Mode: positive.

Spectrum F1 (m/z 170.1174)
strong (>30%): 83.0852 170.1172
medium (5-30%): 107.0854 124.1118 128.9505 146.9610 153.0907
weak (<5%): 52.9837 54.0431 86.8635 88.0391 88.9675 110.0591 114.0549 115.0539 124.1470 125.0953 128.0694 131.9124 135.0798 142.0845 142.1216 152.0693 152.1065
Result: Assigned ions: 153.0907 C9H13O2+, 124.1118 C8H14N+, 83.0852 C6H11+. Ion formula C9H16NO2+; adduct and structure open. It comes off at 2.7 min.

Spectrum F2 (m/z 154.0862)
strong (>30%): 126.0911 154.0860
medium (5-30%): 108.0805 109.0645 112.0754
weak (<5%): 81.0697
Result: Ion formula C8H12NO2+; adduct and structure open. It comes off at 3.0 min.

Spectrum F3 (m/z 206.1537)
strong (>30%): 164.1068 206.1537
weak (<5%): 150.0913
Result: Ion formula C13H20NO+; adduct and structure open. It comes off at 3.2 min.

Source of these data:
Source given for the study: environmental samples
Instrument: Q Exactive
Preparation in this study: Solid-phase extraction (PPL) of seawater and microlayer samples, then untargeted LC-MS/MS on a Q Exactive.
Run details: setting: seaspray mesocosm; extract: solid-phase extraction (PPL); material: filter
Data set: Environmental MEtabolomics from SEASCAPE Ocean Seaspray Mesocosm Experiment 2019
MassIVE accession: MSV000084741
